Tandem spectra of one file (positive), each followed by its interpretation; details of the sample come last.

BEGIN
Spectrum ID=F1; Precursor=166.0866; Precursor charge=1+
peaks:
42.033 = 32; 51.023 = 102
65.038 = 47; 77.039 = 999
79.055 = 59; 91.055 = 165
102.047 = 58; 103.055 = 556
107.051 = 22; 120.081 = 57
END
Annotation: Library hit: Phenylalanine; C9H11NO2; [M+H]+; NC(Cc1ccccc1)C(=O)O. tR 0.5 min.
Peak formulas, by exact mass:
120.081 = C8H10N+ phenylalanine immonium
103.055 = C8H7+ (CH5NO2 lost)
91.055 = C7H7+ benzyl/tropylium
79.055 = C6H7+ from *c1ccccc1
77.039 = C6H5+ phenyl
65.038 = C5H5+
51.023 = C4H3+
42.033 = C2H4N+

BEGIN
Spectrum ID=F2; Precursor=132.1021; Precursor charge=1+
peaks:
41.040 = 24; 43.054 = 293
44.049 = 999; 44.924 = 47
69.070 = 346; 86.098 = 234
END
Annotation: Ion C6H14NO2+, likely [M+H]+ of C6H13NO2; structure open. Class: Carboxylic acids and derivatives. tR 0.5 min.
Peak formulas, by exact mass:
69.070 = C5H9+ (CH5NO2 lost)
44.049 = C2H6N+ (C4H8O2 lost)
43.054 = C3H7+ (C3H7NO2 lost)
Structure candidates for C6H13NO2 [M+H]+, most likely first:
Leucine, CC(C)CC(N)C(=O)O: 32%
Isoleucine, CCC(C)C(N)C(=O)O: 13%
not listed: 55%

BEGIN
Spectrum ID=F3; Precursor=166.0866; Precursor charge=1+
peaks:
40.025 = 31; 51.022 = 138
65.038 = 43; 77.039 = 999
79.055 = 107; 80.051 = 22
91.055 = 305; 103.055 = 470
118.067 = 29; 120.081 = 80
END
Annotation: C9H11NO2, seen as [M+H]+. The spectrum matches Phenylalanine, c1ccc(CC(N)C(=O)O)cc1 (MSI level 2). tR 0.5 min.
Peak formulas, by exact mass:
120.081 = C8H10N+ phenylalanine immonium
118.067 = C8H8N+ (CH4O2 lost)
103.055 = C8H7+ (CH5NO2 lost)
91.055 = C7H7+ benzyl/tropylium
79.055 = C6H7+ from *c1ccccc1
77.039 = C6H5+ phenyl
65.038 = C5H5+
51.022 = C4H3+

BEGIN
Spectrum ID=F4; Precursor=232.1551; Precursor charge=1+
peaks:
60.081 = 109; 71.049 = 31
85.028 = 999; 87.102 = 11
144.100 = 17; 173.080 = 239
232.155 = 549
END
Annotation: C11H22NO4, seen as [M]+: CAR 4:0. tR 0.5 min.
Peak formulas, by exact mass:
232.155 = C11H22NO4+ (precursor)
173.080 = C8H13O4+ (C3H9N lost)
144.100 = C7H14NO2+ (C4H8O2 lost)
85.028 = C4H5O2+
71.049 = C4H7O+
60.081 = C3H10N+

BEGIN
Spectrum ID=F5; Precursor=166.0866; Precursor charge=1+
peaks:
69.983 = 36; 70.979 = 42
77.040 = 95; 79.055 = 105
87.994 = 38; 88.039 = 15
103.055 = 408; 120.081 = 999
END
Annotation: C9H11NO2, seen as [M+H]+; assigned to Phenylalanine, NC(Cc1ccccc1)C(=O)O. tR 0.5 min.
Peak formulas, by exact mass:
120.081 = C8H10N+ phenylalanine immonium
103.055 = C8H7+ (CH5NO2 lost)
79.055 = C6H7+ from *c1ccccc1
77.040 = C6H5+ phenyl
Structure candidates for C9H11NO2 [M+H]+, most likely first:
Phenylalanine, NC(Cc1ccccc1)C(=O)O: 93%
not listed: 7%

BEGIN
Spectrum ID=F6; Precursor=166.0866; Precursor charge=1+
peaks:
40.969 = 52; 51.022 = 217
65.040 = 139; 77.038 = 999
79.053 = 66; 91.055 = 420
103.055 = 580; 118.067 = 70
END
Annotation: C9H11NO2, seen as [M+H]+. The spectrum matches Phenylalanine, c1ccc(CC(N)C(=O)O)cc1 (MSI level 2). tR 0.5 min.
Peak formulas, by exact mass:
103.055 = C8H7+ (CH5NO2 lost)
91.055 = C7H7+ benzyl/tropylium
79.053 = C6H7+ from *c1ccccc1
77.038 = C6H5+ phenyl
65.040 = C5H5+
51.022 = C4H3+

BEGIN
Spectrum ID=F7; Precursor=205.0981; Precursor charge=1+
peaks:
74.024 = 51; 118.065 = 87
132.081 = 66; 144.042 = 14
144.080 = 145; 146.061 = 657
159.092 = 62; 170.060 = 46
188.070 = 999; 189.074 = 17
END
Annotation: Tryptophan, C11H12N2O2, [M+H]+, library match (level 2). SMILES c1(CC(N)C(=O)O)c[nH]c2ccccc12 The isomer O=C(O)CNCc1c[nH]c2ccccc12 fits about as well. tR 0.6 min.
Peak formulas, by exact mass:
188.070 = C11H10NO2+ (NH3 lost)
170.060 = C11H8NO+ (H2O + NH3 lost)
159.092 = C10H11N2+ (CH2O2 lost)
146.061 = C9H8NO+ (C2H5NO lost)
144.080 = C10H10N+ (CH3NO2 lost)
132.081 = C9H10N+ (C2H3NO2 lost)
118.065 = C8H8N+ (C3H5NO2 lost)
74.024 = C2H4NO2+

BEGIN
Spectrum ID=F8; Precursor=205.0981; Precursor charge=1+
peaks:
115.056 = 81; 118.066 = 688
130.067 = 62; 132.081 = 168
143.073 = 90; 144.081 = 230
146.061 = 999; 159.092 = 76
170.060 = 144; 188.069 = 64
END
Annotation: [M+H]+ of Tryptophan (C11H12N2O2); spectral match. NC(Cc1c[nH]c2ccccc12)C(=O)O Regioisomers cannot be ruled out by MS2. tR 0.6 min.
Peak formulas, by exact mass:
188.069 = C11H10NO2+ (NH3 lost)
170.060 = C11H8NO+ (H2O + NH3 lost)
159.092 = C10H11N2+ tryptophan immonium
146.061 = C9H8NO+ (C2H5NO lost)
144.081 = C10H10N+ (CH3NO2 lost)
132.081 = C9H10N+ from *Cc1c[nH]c2ccccc12
118.066 = C8H8N+ from *c1c[nH]c2ccccc12
115.056 = C9H7+ (C2H6N2O2 lost)

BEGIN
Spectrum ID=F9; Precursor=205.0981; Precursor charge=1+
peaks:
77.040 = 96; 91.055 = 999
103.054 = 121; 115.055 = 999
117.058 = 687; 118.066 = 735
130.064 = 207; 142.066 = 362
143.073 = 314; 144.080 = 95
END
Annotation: Ion C11H13N2O2+, likely [M+H]+ of C11H12N2O2; structure open. tR 0.6 min.
Peak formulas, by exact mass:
144.080 = C10H10N+ (CH3NO2 lost)
142.066 = C10H8N+ (CH5NO2 lost)
130.064 = C9H8N+ (C2H5NO2 lost)
118.066 = C8H8N+ (C3H5NO2 lost)
115.055 = C9H7+ (C2H6N2O2 lost)
103.054 = C8H7+
91.055 = C7H7+
77.040 = C6H5+
Structure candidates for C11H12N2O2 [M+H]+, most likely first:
Tryptophan, NC(Cc1c[nH]c2ccccc12)C(=O)O: 30%
not listed: 70%

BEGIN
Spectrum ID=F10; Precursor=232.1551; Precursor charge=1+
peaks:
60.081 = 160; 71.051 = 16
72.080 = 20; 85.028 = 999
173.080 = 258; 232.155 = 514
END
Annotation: acylcarnitine; CAR 4:0; C11H21NO4; [M+H]+. The spectrum gives chain length, not branching or attachment site. tR 0.6 min.
Peak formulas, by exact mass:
232.155 = C11H22NO4+ (precursor)
173.080 = C8H13O4+ (C3H9N lost)
85.028 = C4H5O2+
60.081 = C3H10N+

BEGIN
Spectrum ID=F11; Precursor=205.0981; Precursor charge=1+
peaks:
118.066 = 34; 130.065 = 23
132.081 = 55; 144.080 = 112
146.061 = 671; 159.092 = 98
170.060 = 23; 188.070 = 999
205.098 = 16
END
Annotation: C11H12N2O2, seen as [M+H]+. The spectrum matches Tryptophan, c1cccc2c(CC(N)C(=O)O)c[nH]c12 (MSI level 2). The isomer O=C(O)CNCc1c[nH]c2ccccc12 fits about as well. tR 0.6 min.
Peak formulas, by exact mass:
205.098 = C11H13N2O2+ (precursor)
188.070 = C11H10NO2+ (NH3 lost)
170.060 = C11H8NO+ (H2O + NH3 lost)
159.092 = C10H11N2+ (CH2O2 lost)
146.061 = C9H8NO+ (C2H5NO lost)
144.080 = C10H10N+ (CH3NO2 lost)
132.081 = C9H10N+ (C2H3NO2 lost)
130.065 = C9H8N+ (C2H5NO2 lost)
118.066 = C8H8N+ (C3H5NO2 lost)

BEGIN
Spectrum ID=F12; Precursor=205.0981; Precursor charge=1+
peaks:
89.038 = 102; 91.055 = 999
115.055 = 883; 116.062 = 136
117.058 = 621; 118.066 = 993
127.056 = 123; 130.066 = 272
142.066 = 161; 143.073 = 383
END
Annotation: C11H12N2O2, seen as [M+H]+. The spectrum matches Tryptophan, NC(Cc1c[nH]c2ccccc12)C(=O)O (MSI level 2). tR 0.6 min.
Peak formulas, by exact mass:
142.066 = C10H8N+ (CH5NO2 lost)
130.066 = C9H8N+ indolylmethyl (quinolinium)
118.066 = C8H8N+ from *c1c[nH]c2ccccc12
115.055 = C9H7+ (C2H6N2O2 lost)
91.055 = C7H7+
89.038 = C7H5+

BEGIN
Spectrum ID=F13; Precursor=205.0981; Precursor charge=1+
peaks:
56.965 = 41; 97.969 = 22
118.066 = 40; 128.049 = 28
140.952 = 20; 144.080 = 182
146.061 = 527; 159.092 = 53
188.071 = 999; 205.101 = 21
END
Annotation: Level 2: Tryptophan | C11H12N2O2 | [M+H]+ | NC(Cc1c[nH]c2ccccc12)C(=O)O The spectrum does not separate it from O=C(O)CNCc1c[nH]c2ccccc12. tR 0.6 min.
Peak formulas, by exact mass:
188.071 = C11H10NO2+ (NH3 lost)
159.092 = C10H11N2+ (CH2O2 lost)
146.061 = C9H8NO+ (C2H5NO lost)
144.080 = C10H10N+ (CH3NO2 lost)
118.066 = C8H8N+ (C3H5NO2 lost)

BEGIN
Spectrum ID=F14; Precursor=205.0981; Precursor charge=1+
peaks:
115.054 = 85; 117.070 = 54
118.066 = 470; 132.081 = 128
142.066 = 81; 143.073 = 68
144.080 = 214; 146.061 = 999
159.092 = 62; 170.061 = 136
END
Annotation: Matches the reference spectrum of Tryptophan. Formula C11H12N2O2, ion [M+H]+, structure NC(Cc1c[nH]c2ccccc12)C(=O)O. tR 0.6 min.
Peak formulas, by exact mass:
170.061 = C11H8NO+ (H2O + NH3 lost)
159.092 = C10H11N2+ tryptophan immonium
146.061 = C9H8NO+ (C2H5NO lost)
144.080 = C10H10N+ (CH3NO2 lost)
142.066 = C10H8N+ (CH5NO2 lost)
132.081 = C9H10N+ from *Cc1c[nH]c2ccccc12
118.066 = C8H8N+ from *c1c[nH]c2ccccc12
117.070 = C9H9+ (C2H4N2O2 lost)
115.054 = C9H7+ (C2H6N2O2 lost)

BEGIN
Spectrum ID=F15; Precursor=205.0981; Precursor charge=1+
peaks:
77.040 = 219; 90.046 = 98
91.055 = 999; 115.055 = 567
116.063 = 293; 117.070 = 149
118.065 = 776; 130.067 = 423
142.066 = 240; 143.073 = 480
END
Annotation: Ion C11H13N2O2+, likely [M+H]+ of C11H12N2O2; structure open. tR 0.6 min.
Peak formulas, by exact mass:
142.066 = C10H8N+ (CH5NO2 lost)
118.065 = C8H8N+ (C3H5NO2 lost)
117.070 = C9H9+ (C2H4N2O2 lost)
115.055 = C9H7+ (C2H6N2O2 lost)
91.055 = C7H7+
77.040 = C6H5+
Structure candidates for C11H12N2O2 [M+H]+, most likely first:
Tryptophan, NC(Cc1c[nH]c2ccccc12)C(=O)O: 30%
not listed: 70%

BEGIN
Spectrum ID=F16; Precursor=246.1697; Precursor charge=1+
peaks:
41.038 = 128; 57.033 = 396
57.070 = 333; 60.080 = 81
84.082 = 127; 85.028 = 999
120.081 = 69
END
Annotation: The ion is C12H24NO4+. tR 0.8 min.
Peak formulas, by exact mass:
120.081 = C8H10N+
85.028 = C4H5O2+
84.082 = C5H10N+
60.080 = C3H10N+
57.070 = C4H9+
57.033 = C3H5O+
41.038 = C3H5+

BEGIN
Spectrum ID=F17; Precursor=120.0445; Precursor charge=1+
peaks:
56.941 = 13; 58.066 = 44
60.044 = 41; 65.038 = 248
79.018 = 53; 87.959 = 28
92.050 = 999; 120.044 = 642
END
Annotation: C7H7NO2, seen as [M+H-H2O]+; assigned to 2-Aminobenzoic acid, Nc1ccccc1C(=O)O. tR 1.1 min.
Peak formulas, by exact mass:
120.044 = C7H6NO+ (precursor)
92.050 = C6H6N+ (CO lost)
79.018 = C5H3O+ (C2H3N lost)
65.038 = C5H5+ (C2HNO lost)
Structure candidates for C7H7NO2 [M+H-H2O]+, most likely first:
2-Aminobenzoic acid, Nc1ccccc1C(=O)O: 93%
not listed: 7%

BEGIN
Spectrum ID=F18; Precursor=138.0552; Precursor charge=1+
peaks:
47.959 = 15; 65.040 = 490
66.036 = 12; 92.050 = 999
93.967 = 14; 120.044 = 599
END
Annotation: The ion is C7H8NO2+. tR 1.2 min.
Peak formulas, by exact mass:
120.044 = C7H6NO+ (H2O lost)
92.050 = C6H6N+ (CH2O2 lost)
65.040 = C5H5+ (C2H3NO2 lost)

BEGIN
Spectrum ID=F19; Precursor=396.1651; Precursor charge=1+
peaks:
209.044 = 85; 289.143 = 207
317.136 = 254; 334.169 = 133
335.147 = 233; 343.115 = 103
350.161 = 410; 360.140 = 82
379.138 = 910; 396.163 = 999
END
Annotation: Best ion formula, uncertain: C19H26NO8+. tR 2.0 min.
Peak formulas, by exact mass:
396.163 = C19H26NO8+ (precursor)
379.138 = C19H23O8+ (NH3 lost)
360.140 = C19H22NO6+ (2 H2O lost)
350.161 = C18H24NO6+ (CH2O2 lost)
343.115 = C19H19O6+ (2 H2O + NH3 lost)
335.147 = C18H23O6+ (CH3NO2 lost)
317.136 = C18H21O5+ (CH5NO3 lost)
289.143 = C17H21O4+
209.044 = C10H9O5+

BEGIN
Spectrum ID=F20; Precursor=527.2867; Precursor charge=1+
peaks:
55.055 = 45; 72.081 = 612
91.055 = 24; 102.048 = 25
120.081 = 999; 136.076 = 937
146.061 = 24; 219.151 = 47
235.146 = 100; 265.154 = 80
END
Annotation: The ion is C28H39N4O6+. Class: Polypeptides. tR 2.3 min.
Peak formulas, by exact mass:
265.154 = C14H21N2O3+
219.151 = C13H19N2O+
136.076 = C8H10NO+
120.081 = C8H10N+
72.081 = C4H10N+
55.055 = C4H7+

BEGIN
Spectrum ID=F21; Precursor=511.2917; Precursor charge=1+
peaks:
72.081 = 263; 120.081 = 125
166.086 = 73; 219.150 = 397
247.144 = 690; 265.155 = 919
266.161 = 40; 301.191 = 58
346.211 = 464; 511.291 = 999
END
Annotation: Ion C28H39N4O5+, likely [M+H]+ of C28H38N4O5; structure open. tR 2.5 min.
Peak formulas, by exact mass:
511.291 = C28H39N4O5+ (precursor)
346.211 = C19H28N3O3+
265.155 = C14H21N2O3+
247.144 = C14H19N2O2+
219.150 = C13H19N2O+
166.086 = C9H12NO2+
120.081 = C8H10N+
72.081 = C4H10N+
Structure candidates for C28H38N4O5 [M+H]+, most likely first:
Bilaid A, CC(C)C(NC(=O)C(N)Cc1ccccc1)C(=O)NC(C(=O)NC(Cc1ccccc1)C(=O)O)C(C)C: 44%
CC(C)C(N)C(=O)NC(Cc1ccccc1)C(=O)NC(C(=O)NC(Cc1ccccc1)C(=O)O)C(C)C (in silico): 3%
not listed: 53%

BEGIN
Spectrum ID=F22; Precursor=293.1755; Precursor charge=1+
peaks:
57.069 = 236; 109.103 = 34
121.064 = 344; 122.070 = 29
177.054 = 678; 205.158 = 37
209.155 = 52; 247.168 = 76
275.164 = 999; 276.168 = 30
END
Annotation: Ion C17H25O4+, likely [M+H]+ of C17H24O4; structure open. tR 2.5 min.
Peak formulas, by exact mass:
275.164 = C17H23O3+ (H2O lost)
247.168 = C16H23O2+ (CH2O2 lost)
209.155 = C13H21O2+ (C4H4O2 lost)
177.054 = C10H9O3+
121.064 = C8H9O+
57.069 = C4H9+
Structure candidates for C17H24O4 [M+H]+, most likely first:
4-(4-heptoxyphenyl)-4-oxobutanoic acid, CCCCCCCOc1ccc(C(=O)CCC(=O)O)cc1: 44%
not listed: 56%

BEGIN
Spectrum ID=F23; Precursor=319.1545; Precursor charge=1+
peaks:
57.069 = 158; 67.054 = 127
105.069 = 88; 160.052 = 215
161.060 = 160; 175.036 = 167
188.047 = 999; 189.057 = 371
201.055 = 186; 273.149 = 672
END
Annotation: Ion C18H23O5+, likely [M+H]+ of C18H22O5; structure open. tR 2.5 min.
Peak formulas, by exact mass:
273.149 = C17H21O3+ (CH2O2 lost)
201.055 = C12H9O3+
175.036 = C10H7O3+
161.060 = C10H9O2+
105.069 = C8H9+
67.054 = C5H7+
57.069 = C4H9+
Structure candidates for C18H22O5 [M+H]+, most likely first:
Pestalothiopsone C, CCCCCCCc1cc(=O)c2c(CC(=O)O)cc(O)cc2o1: 19%
not listed: 81%

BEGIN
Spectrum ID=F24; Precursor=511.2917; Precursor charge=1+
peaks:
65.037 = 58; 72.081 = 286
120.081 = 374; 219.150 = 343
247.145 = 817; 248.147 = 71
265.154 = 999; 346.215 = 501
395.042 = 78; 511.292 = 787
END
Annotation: Ion C28H39N4O5+, likely [M+H]+ of C28H38N4O5; structure open. tR 2.6 min.
Peak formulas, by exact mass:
511.292 = C28H39N4O5+ (precursor)
265.154 = C14H21N2O3+
219.150 = C13H19N2O+
120.081 = C8H10N+
72.081 = C4H10N+
65.037 = C5H5+
Structure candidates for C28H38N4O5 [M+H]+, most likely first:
Bilaid A, CC(C)C(NC(=O)C(N)Cc1ccccc1)C(=O)NC(C(=O)NC(Cc1ccccc1)C(=O)O)C(C)C: 44%
CC(C)C(N)C(=O)NC(Cc1ccccc1)C(=O)NC(C(=O)NC(Cc1ccccc1)C(=O)O)C(C)C (in silico): 3%
not listed: 53%

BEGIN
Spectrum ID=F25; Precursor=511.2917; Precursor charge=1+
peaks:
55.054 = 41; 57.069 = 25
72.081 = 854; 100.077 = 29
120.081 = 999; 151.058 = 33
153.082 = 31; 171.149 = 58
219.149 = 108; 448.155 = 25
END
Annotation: The ion is C28H39N4O5+. tR 2.6 min.
Peak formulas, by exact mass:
219.149 = C13H19N2O+
171.149 = C9H19N2O+
120.081 = C8H10N+
72.081 = C4H10N+
55.054 = C4H7+

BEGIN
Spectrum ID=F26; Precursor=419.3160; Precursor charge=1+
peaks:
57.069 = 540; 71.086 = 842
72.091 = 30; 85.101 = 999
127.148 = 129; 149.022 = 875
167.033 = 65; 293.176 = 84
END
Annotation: [M+H]+, C26H42O4, CC(C)CCCCCCOC(=O)c1ccccc1C(=O)OCCCCCCC(C)C, Diisononyl phthalate [level 2] The spectrum does not separate it from Maxacalcitol (C=C1C(=CC=C2CCCC3(C)C2CCC3C(C)OCCC(C)(C)O)CC(O)CC1O). tR 2.7 min.
Peak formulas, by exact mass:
293.176 = C17H25O4+
149.022 = C8H5O3+
85.101 = C6H13+
71.086 = C5H11+
57.069 = C4H9+

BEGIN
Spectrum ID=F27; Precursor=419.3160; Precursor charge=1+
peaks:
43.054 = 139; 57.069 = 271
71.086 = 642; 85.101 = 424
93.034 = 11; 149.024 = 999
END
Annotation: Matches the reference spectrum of Bis(3,5,5-trimethylhexyl) phthalate. Formula C26H42O4, ion [M+H]+, structure CC(CCOC(=O)c1ccccc1C(=O)OCCC(C)CC(C)(C)C)CC(C)(C)C. The spectrum does not separate it from Maxacalcitol (C=C1C(=CC=C2CCCC3(C)C2CCC3C(C)OCCC(C)(C)O)CC(O)CC1O). tR 2.7 min.
Peak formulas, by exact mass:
149.024 = C8H5O3+
85.101 = C6H13+
71.086 = C5H11+
57.069 = C4H9+
43.054 = C3H7+

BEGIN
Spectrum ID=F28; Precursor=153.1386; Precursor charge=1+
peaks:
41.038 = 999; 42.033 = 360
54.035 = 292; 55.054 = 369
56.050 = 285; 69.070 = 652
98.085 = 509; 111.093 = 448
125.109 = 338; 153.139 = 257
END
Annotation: [M+H]+ of C9H16N2. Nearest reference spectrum 1,8-Diazabicyclo[5.4.0]undec-7-ene, C1CCC2=NCCCN2CC1; the fit is partial, so an isomer is as likely. tR 3.1 min.
Peak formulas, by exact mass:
153.139 = C9H17N2+ (precursor)
111.093 = C6H11N2+ (C3H6 lost)
69.070 = C5H9+ (C4H8N2 lost)
56.050 = C3H6N+ (C6H11N lost)
55.054 = C4H7+ (C5H10N2 lost)
54.035 = C3H4N+ (C6H13N lost)
42.033 = C2H4N+
41.038 = C3H5+

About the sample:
Organism or sample type: Penicillium phoeniceum
Acquired on: 6545 Q-TOF LC/MS
Extract: diluted in acetonitrile
Medium: CY30
Time: 11 days
Genotype: wild type
Strain: DTO 259-B9
Data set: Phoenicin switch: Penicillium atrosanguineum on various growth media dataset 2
Keywords: Penicillium, phoenicin
